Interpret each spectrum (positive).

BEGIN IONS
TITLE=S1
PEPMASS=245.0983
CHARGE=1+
70.065 5 C4H8N+
84.046 1
84.080 2
85.039 1
86.096 1
91.054 3
125.071 12 C6H9N2O+
141.102 2
153.103 2
156.981 1
174.992 2
181.097 100 C9H13N2O2+ (CH4OS lost)
182.100 12
183.104 1
198.168 2
207.008 1
225.160 2
226.163 3
END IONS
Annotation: Ion C10H17N2O3S+, likely [M+H]+ of C10H16N2O3S; structure open. Class: Carboxylic acids and derivatives. tR 7.1 min.
Chance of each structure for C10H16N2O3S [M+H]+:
- Cyclo(L-Pro-OMet), C[S+]([O-])CCC1NC(=O)C2CCCN2C1=O: 0.44
- something else: 0.56

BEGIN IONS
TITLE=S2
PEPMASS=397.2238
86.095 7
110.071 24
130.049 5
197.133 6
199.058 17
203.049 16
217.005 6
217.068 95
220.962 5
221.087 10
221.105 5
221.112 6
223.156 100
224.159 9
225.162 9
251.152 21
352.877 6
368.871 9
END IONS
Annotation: No confident match or formula. tR 7.4 min.

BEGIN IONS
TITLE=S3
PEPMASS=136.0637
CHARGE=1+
67.030 2 C3H3N2+ (C2H3N3 lost)
69.045 2
72.081 1
78.997 2
82.997 1
91.055 3
92.025 8 C4H2N3+ (CH4N2 lost)
94.040 11 C4H4N3+ (CH2N2 lost)
95.045 2
95.059 1
97.039 3
109.052 4 C4H5N4+ (HCN lost)
110.071 1
118.065 2
118.920 1
119.035 69 C5H3N4+ (NH3 lost)
120.040 5
136.062 100 C5H6N5+ (precursor)
END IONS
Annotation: Adenine, C5H5N5, [M+H]+, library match (level 2). SMILES n1cnc(N)c2nc[nH]c12. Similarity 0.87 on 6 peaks. tR 7.5 min.

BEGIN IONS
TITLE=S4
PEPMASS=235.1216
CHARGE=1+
70.065 20 C4H8N+
82.053 9
83.060 3
86.096 4 C5H12N+
110.071 81 C5H8N3+
111.075 5
121.040 2
138.066 4 C6H8N3O+ (C5H7NO lost)
149.071 1
162.103 12 C9H12N3+ (C2H3NO2 lost)
166.061 7 C7H8N3O2+ (C4H7N lost)
190.098 2
207.124 14 C10H15N4O+ (CO lost)
208.128 2
217.109 11 C11H13N4O+ (H2O lost)
218.093 2
218.112 1
235.119 100 C11H15N4O2+ (precursor)
END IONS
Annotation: Composition C11H15N4O2+; not identified further. Class: Carboxylic acids and derivatives. tR 7.7 min.

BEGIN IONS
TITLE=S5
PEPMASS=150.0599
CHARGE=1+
56.049 26 C3H6N+ (C2H6O2S lost)
61.011 100 C2H5S+ (C3H7NO2 lost)
62.013 3
63.006 6
74.024 30 C2H4NO2+ (C3H8S lost)
74.060 12 C3H8NO+ (C2H4OS lost)
75.027 2
84.044 11 C4H6NO+ (CH6OS lost)
85.011 3
85.028 8 C4H5O2+ (CH7NS lost)
87.026 35 C4H7S+ (CH5NO2 lost)
102.055 24 C4H8NO2+ (CH4S lost)
104.053 28 C4H10NS+ (CH2O2 lost)
105.001 3 C3H5O2S+ (C2H7N lost)
133.032 16 C5H9O2S+ (NH3 lost)
133.064 8
135.030 2
148.087 9
END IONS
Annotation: Level 3: C5H11NO2S | [M+H]+ | Methionine or isomer | CSCCC(N)C(=O)O. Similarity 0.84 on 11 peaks. tR 7.7 min.

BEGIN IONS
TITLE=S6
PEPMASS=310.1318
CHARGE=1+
86.096 100 C5H12N+
88.040 5 C3H6NO2+
91.054 5 C7H7+
120.081 11 C8H10N+
127.039 6 C6H7O3+
130.050 6 C5H8NO3+
132.102 57 C6H14NO2+
133.031 5
136.075 15 C8H10NO+
165.056 9 C9H9O3+
182.082 7 C9H12NO3+
195.114 8
198.092 6 C13H12NO+
230.086 6
246.113 8 C14H16NO3+ (CH2O2 + H2O lost)
264.123 28 C14H18NO4+ (CH2O2 lost)
276.090 11
292.119 13 C15H18NO5+ (H2O lost)
END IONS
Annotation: Composition C15H20NO6+; not identified further. tR 7.8 min.

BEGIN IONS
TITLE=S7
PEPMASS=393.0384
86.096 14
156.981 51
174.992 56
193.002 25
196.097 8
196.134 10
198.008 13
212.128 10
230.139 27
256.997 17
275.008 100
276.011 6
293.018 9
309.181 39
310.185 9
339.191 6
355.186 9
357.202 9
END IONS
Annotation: No annotation. tR 8.0 min.

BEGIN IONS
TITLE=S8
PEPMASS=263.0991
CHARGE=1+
115.021 4 C5H7OS+
147.080 1
149.082 2 C7H9N4+
191.051 1
199.098 5 C11H11N4+ (CH4OS lost)
200.105 2
212.106 1
216.059 1 C11H10N3S+ (CH5NO lost)
222.070 5 C10H12N3OS+ (C2H3N lost)
223.073 1
231.070 1 C11H11N4S+ (CH4O lost)
232.078 18 C11H12N4S+•
233.085 6
234.074 1
234.088 1
245.086 4 C12H13N4S+ (H2O lost)
246.089 1
263.096 100 C12H15N4OS+ (precursor)
END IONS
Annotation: [M+H]+ of C12H14N4OS: Thiochrome, CC1=C(CCO)SC2=Nc3nc(C)ncc3CN21. tR 8.1 min.
Chance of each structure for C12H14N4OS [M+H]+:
- Thiochrome, CC1=C(CCO)SC2=Nc3nc(C)ncc3CN21: 0.94
- something else: 0.06

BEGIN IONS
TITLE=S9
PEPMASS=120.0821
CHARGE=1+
72.081 2
77.038 16 C6H5+ (C2H5N lost)
78.984 4
79.055 1
80.049 3
91.054 23 C7H7+ (CH3N lost)
92.058 2
93.070 11 C7H9+ (HCN lost)
95.049 4
96.996 1
102.046 3
103.054 100 C8H7+ (NH3 lost)
104.057 11
105.045 27
105.071 1
106.049 2
118.065 3
120.081 28 C8H10N+ (precursor)
END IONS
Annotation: Composition C8H10N+; not identified further. tR 8.1 min.

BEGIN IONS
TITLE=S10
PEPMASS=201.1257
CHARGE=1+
58.065 7 C3H8N+
70.065 14 C4H8N+
72.081 100 C4H10N+
74.060 35 C3H8NO+
84.045 8 C4H6NO+
84.081 6 C5H10N+
85.040 26 C3H5N2O+
86.096 33 C5H12N+
98.060 8 C5H8NO+
101.071 6 C4H9N2O+
110.097 8 C7H12N+ (C2H5NO3 lost)
112.113 12 C7H14N+ (C2H3NO3 lost)
113.071 17 C5H9N2O+ (C4H8O2 lost)
127.087 18 C6H11N2O+ (C3H6O2 lost)
127.123 22 C7H15N2+ (C2H2O3 lost)
128.107 6 C7H14NO+ (C2H3NO2 lost)
141.067 6 C6H9N2O2+ (C3H8O lost)
155.118 24 C8H15N2O+ (CH2O2 lost)
END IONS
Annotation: Ion C9H17N2O3+, likely [M+H]+ of C9H16N2O3; structure open. tR 8.4 min.
Chance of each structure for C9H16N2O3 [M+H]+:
- 3-[(1R)-1-hydroxyethyl]-6-propan-2-ylpiperazine-2,5-dione, CC(C)C1NC(=O)C(C(C)O)NC1=O: 0.14
- something else: 0.86

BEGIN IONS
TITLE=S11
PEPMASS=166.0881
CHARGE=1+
77.039 2 C6H5+ phenyl
79.054 5 C6H7+ (piece *c1ccccc1)
91.054 3 C7H7+ benzyl/tropylium
93.070 8 C7H9+ (piece *Cc1ccccc1)
103.054 38 C8H7+ (CH5NO2 lost)
104.058 3
105.045 2
107.049 5 C7H7O+ (C2H5NO lost)
120.081 100 C8H10N+ phenylalanine immonium
120.145 1
121.084 16
131.049 1
END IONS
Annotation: Neutral formula C9H11NO2 ([M+H]+); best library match Phenylalanine, SMILES c1(CC(N)C(=O)O)ccccc1. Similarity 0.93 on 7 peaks. tR 8.5 min.

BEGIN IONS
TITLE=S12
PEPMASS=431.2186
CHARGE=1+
110.071 40 C5H8N3+
152.082 81 C7H10N3O+
188.083 26 C10H10N3O+
216.077 23 C11H10N3O2+
218.092 33 C11H12N3O2+
223.156 20 C11H19N4O+
236.103 100 C11H14N3O3+
244.130 21 C10H18N3O4+
247.156 29 C13H19N4O+
254.114 27 C11H16N3O4+
264.098 47
265.166 33 C13H21N4O2+
267.078 38
269.161 57 C12H21N4O3+
293.161 36 C14H21N4O3+
311.172 97 C14H23N4O4+
347.172 31 C17H23N4O4+ (CH8O4 lost)
395.193 43 C18H27N4O6+ (2 H2O lost)
END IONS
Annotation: Ion C18H31N4O8+, likely [M+H]+ of C18H30N4O8; structure open. Class: Carboxylic acids and derivatives. tR 8.5 min.
Chance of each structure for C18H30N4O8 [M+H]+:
- CC(C)CC(NC(=O)C(Cc1c[nH]cn1)NCC1(O)OC(CO)C(O)C1O)C(=O)O (in silico): 0.10
- CC(C)CC(NC(=O)C(Cc1cnc[nH]1)NC1OC(CO)C(O)C(O)C1O)C(=O)O: 0.06
- something else: 0.84

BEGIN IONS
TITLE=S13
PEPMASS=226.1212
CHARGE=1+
70.065 31 C4H8N+
84.044 16 C4H6NO+
84.081 2
86.096 7 C5H12N+
93.070 2
103.055 3
107.050 2
116.070 4
120.081 100 C8H10N+
121.084 7
125.072 2
131.049 3
166.087 7 C9H12NO2+ (CH4N2O lost)
181.097 17 C9H13N2O2+ (CH3NO lost)
182.100 4
195.046 2
209.092 18 C10H13N2O3+ (NH3 lost)
210.096 2
END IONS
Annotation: Best ion formula, uncertain: C10H16N3O3+. tR 8.6 min.
Chance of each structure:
- N-carbamoylphenylalanine, NC(=O)NC(Cc1ccccc1)C(=O)O as [M+NH4]+: 0.07
- 5-oxo-N-(pyrrolidine-2-carbonyl)pyrrolidine-2-carboxamide, O=C1CCC(C(=O)NC(=O)C2CCCN2)N1 as [M+H]+: 0.03
- something else: 0.90

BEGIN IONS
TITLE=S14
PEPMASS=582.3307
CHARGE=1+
70.065 6 C4H8N+
84.081 12 C5H10N+
129.102 83 C6H13N2O+
130.106 6
188.069 5 C7H6N7+
215.139 100 C10H19N2O3+
216.142 11
240.099 10
240.134 28 C11H18N3O3+
251.152 5
325.224 5 C16H29N4O3+
343.235 17 C16H31N4O4+
344.236 6
350.183 5
351.167 22 C16H23N4O5+
368.194 13
465.247 14
582.326 33 C26H44N7O8+ (precursor)
END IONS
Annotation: Ion C26H44N7O8+, likely [M+H]+ of C26H43N7O8; structure open. tR 8.6 min.

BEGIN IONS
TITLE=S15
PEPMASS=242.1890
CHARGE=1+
69.070 3
84.081 25 C5H10N+
85.040 14 C3H5N2O+
86.096 24 C5H12N+
96.081 6 C6H10N+
112.076 14 C6H10NO+
113.108 9 C6H13N2+
125.071 3
141.102 29 C7H13N2O+
152.144 7 C10H18N+ (C2H6N2O2 lost)
180.139 3
181.097 42
197.130 4
197.165 53 C11H21N2O+ (CH3NO lost)
198.169 5
225.160 100 C12H21N2O2+ (NH3 lost)
226.164 18
242.187 9 C12H24N3O2+ (precursor)
END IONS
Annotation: Ion C12H24N3O2+, likely [M+H]+ of C12H23N3O2; structure open. tR 8.7 min.
Chance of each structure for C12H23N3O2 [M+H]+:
- 3-(4-aminobutyl)-6-(2-methylpropyl)piperazine-2,5-dione, CC(C)CC1NC(=O)C(CCCCN)NC1=O: 0.23
- 3-(4-aminobutyl)-6-[(2S)-butan-2-yl]piperazine-2,5-dione, CCC(C)C1NC(=O)C(CCCCN)NC1=O (in silico): 0.10
- something else: 0.67

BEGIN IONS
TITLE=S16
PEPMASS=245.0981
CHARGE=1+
70.065 2
84.044 1
84.081 1
86.097 1
125.071 10 C6H9N2O+
141.103 1
153.103 3
181.097 100 C9H13N2O2+ (CH4OS lost)
182.101 11
225.160 2
226.163 3
END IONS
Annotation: Ion C10H17N2O3S+, likely [M+H]+ of C10H16N2O3S; structure open. Class: Carboxylic acids and derivatives. tR 8.8 min.
Chance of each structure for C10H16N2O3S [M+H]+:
- Cyclo(L-Pro-OMet), C[S+]([O-])CCC1NC(=O)C2CCCN2C1=O: 0.37
- something else: 0.63

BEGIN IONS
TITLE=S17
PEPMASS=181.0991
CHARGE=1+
70.065 33 C4H8N+
71.068 1
82.065 2 C5H8N+ (C4H5NO2 lost)
84.045 9 C4H6NO+ (C5H7NO lost)
97.077 2 C5H9N2+ (C4H4O2 lost)
97.969 2
98.061 2
102.953 6
110.072 2
113.963 2
120.081 1
120.964 1
125.071 54 C6H9N2O+ (C3H4O lost)
126.075 4
153.102 8 C8H13N2O+ (CO lost)
179.081 2
179.118 1
181.097 100 C9H13N2O2+ (precursor)
END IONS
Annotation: Composition C9H13N2O2+; not identified further. tR 8.9 min.

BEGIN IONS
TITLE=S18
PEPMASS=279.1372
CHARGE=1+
70.065 100 C4H8N+
71.069 6
72.081 16 C4H10N+
91.054 5 C7H7+
110.071 1
116.071 4 C5H10NO2+
119.049 4 C8H7O+
122.071 2
123.079 4
136.076 51 C8H10NO+
137.079 3
140.082 1
165.056 1
182.082 1
201.047 1
220.078 1
251.097 5
279.134 2 C14H19N2O4+ (precursor)
END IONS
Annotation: Ion C14H19N2O4+, likely [M+H]+ of C14H18N2O4; structure open. tR 8.9 min.

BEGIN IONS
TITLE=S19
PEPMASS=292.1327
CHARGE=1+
70.065 2
84.044 32 C4H6NO+
86.096 8 C5H12N+
91.054 3
107.049 48 C7H7O+
108.053 5
120.081 3
136.076 100 C8H10NO+
137.079 9
153.066 6 C7H9N2O2+
202.087 31 C12H12NO2+ (C2H6N2O2 lost)
203.090 4
219.113 2
247.108 70 C13H15N2O3+ (CH3NO lost)
248.111 11
262.088 4
263.096 5
275.103 10 C14H15N2O4+ (NH3 lost)
END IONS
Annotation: Composition C14H18N3O4+; not identified further. Class: Carboxylic acids and derivatives. tR 8.9 min.
Chance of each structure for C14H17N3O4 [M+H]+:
- NC(=O)CCC1NC(=O)C(Cc2ccc(O)cc2)NC1=O (in silico): 0.12
- something else: 0.88

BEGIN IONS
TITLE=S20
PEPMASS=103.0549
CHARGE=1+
76.031 2
77.038 100 C6H5+ (C2H2 lost)
78.042 6
79.054 1
95.049 21
103.054 50 C8H7+ (precursor)
END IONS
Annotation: Composition C8H7+; not identified further. tR 9.1 min.

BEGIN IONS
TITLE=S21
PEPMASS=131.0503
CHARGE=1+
70.065 1
77.038 19 C6H5+ (C3H2O lost)
86.096 4
95.049 6
102.047 3
103.054 100 C8H7+ (CO lost)
104.058 9
105.045 34
106.049 2
END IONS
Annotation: Composition C9H7O+; not identified further. tR 9.2 min.

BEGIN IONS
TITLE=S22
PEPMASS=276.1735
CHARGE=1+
70.065 13 C4H8N+
84.081 30 C5H10N+
91.054 26 C7H7+
112.076 10 C6H10NO+
116.071 26 C5H10NO2+
120.081 29 C8H10N+
129.103 5 C6H13N2O+
130.065 6 C9H8N+
136.076 32 C8H10NO+
175.087 30 C10H11N2O+
186.128 16 C13H16N+ (C2H6N2O2 lost)
203.082 16 C11H11N2O2+ (C4H11N lost)
214.123 6 C14H16NO+ (CH6N2O lost)
231.149 44 C14H19N2O+ (CH3NO lost)
232.153 7
259.144 100 C15H19N2O2+ (NH3 lost)
260.148 18
276.171 9 C15H22N3O2+ (precursor)
END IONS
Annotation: Composition C15H22N3O2+; not identified further. tR 9.2 min.

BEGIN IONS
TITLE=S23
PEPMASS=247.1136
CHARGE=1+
70.065 5 C4H8N+
72.081 6 C4H10N+
83.049 3
84.044 2
86.097 2
99.092 3
101.071 3
116.071 2
120.082 2
127.087 10 C6H11N2O+
138.091 2
155.118 11 C8H15N2O+ (C2H4O2S lost)
178.055 1
183.113 100 C9H15N2O2+ (CH4OS lost)
184.116 12
201.102 2
204.034 2
222.045 2
END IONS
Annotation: Ion C10H19N2O3S+, likely [M+H]+ of C10H18N2O3S; structure open. Class: Carboxylic acids and derivatives. tR 9.2 min.

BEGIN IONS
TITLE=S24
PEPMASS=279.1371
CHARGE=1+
70.065 35 C4H8N+
84.081 3
91.054 11 C7H7+
114.055 4 C5H8NO2+
116.071 78 C5H10NO2+
117.074 3
119.049 10 C8H7O+
120.081 4 C8H10N+
122.071 5
136.076 100 C8H10NO+
137.079 10
147.044 3
181.054 24
215.139 2
232.153 2
251.097 4
259.144 3
260.148 5
END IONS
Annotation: Composition C14H19N2O4+; not identified further. tR 9.3 min.

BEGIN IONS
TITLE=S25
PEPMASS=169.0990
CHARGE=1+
70.065 100 C4H8N+ (C4H5NO2 lost)
71.069 5
72.044 20 C3H6NO+ (C5H7NO lost)
79.054 2
80.058 2
84.960 3
93.070 2
94.073 4
96.081 8 C6H10N+ (C2H3NO2 lost)
98.060 20 C5H8NO+ (C3H5NO lost)
103.054 6
104.058 20
108.053 2
120.081 21
121.084 86
122.088 4
141.102 4
169.097 13 C8H13N2O2+ (precursor)
END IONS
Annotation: Ion C8H13N2O2+, likely [M+H]+ of C8H12N2O2; structure open. Class: Carboxylic acids and derivatives. tR 9.3 min.
Chance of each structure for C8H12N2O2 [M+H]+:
- Cyclo(-Ala-Pro), CC1N=C(O)C2CCCN2C1=O: 0.48
- something else: 0.52

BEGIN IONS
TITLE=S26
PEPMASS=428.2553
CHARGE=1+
70.065 16 C4H8N+
86.096 6 C5H12N+
120.081 2
130.050 3
147.076 17 C5H11N2O3+
157.134 5 C8H17N2O+
166.086 1
226.118 1
227.103 13 C10H15N2O4+
228.106 2
244.130 100 C10H18N3O4+
245.133 12
246.135 2
END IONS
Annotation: Ion C19H34N5O6+, likely [M+H]+ of C19H33N5O6; structure open. tR 9.4 min.
Chance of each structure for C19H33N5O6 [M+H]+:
- CCC(C)C(NC(=O)C(C)N)C(=O)N1CCCC1C(=O)NC(CCC(N)=O)C(=O)O (in silico): 0.10
- CC(C)CC(NC(=O)C(C)N)C(=O)N1CCCC1C(=O)NC(CCC(N)=O)C(=O)O (in silico): 0.07
- something else: 0.83

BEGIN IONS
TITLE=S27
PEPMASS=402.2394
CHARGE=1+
70.065 6 C4H8N+
72.081 100 C4H10N+
73.084 5
86.096 47 C5H12N+
87.055 9 C3H7N2O+
129.102 9 C6H13N2O+
133.061 54 C4H9N2O3+
143.118 4
157.098 6 C7H13N2O2+
171.113 18 C8H15N2O2+
195.149 3
215.102 16 C9H15N2O4+
225.161 8 C12H21N2O2+
232.129 16 C9H18N3O4+
233.134 3
271.141 3
272.124 7 C11H18N3O5+
289.152 5 C11H21N4O5+
END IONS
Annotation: Ion C17H32N5O6+, likely [M+H]+ of C17H31N5O6; structure open. Class: Polypeptides. tR 9.6 min.
Chance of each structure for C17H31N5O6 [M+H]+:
- CCC(C)C(N)C(=O)NCC(=O)NC(C(=O)NC(CC(N)=O)C(=O)O)C(C)C (in silico): 0.10
- CC(C)CC(N)C(=O)NCC(=O)NC(C(=O)NC(CC(N)=O)C(=O)O)C(C)C (in silico): 0.06
- something else: 0.84

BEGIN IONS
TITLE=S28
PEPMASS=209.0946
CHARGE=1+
70.065 42 C4H8N+
74.024 34 C2H4NO2+
84.044 21 C4H6NO+
94.065 100 C6H8N+ (piece *c1ccccc1N)
95.069 8
99.008 15 C4H3O3+
104.050 16 C7H6N+
118.065 54 C8H8N+ (C2H5NO3 lost)
120.045 53 C7H6NO+ (piece *C(=O)c1ccccc1N)
132.045 21 C8H6NO+ (C2H7NO2 lost)
136.076 41 C8H10NO+ (piece *CC(=O)c1ccccc1N)
146.060 82 C9H8NO+ (CH5NO2 lost)
147.064 8
150.056 11 C8H8NO2+ (C2H5NO lost)
151.039 5 C8H7O3+ (C2H6N2 lost)
174.055 34 C10H8NO2+ (H2O + NH3 lost)
181.097 19 C9H13N2O2+ (CO lost)
192.065 9 C10H10NO3+ (NH3 lost)
END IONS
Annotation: [M+H]+ of C10H12N2O3: Kynurenine, Nc1ccccc1C(=O)CC(N)C(=O)O. tR 9.6 min.
Chance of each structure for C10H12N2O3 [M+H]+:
- Kynurenine, Nc1ccccc1C(=O)CC(N)C(=O)O: 0.96
- something else: 0.04

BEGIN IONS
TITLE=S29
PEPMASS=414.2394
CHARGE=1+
70.065 31 C4H8N+
71.069 2
72.080 3
86.097 6 C5H12N+
116.070 2
130.050 3
143.118 6 C7H15N2O+
147.077 22 C5H11N2O3+
183.150 2
197.129 2
211.145 4
213.124 12 C10H17N2O3+
214.127 3
227.103 18 C10H15N2O4+
244.129 100 C10H18N3O4+
245.133 12
246.134 2
316.187 3
END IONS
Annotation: Ion C18H32N5O6+, likely [M+H]+ of C18H31N5O6; structure open. tR 9.7 min.
Chance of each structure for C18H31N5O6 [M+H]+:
- CC(C)CC(NC(=O)CN)C(=O)N1CCCC1C(=O)NC(CCC(N)=O)C(=O)O (in silico): 0.06
- CCC(C)C(NC(=O)CN)C(=O)N1CCCC1C(=O)NC(CCC(N)=O)C(=O)O (in silico): 0.05
- something else: 0.89

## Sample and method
MS platform: maXis
Preparation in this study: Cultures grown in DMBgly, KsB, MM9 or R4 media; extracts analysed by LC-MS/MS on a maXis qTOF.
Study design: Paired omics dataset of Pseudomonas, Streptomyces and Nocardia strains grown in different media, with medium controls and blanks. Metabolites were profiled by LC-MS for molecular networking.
Run type: medium control
Medium: MM9
Project: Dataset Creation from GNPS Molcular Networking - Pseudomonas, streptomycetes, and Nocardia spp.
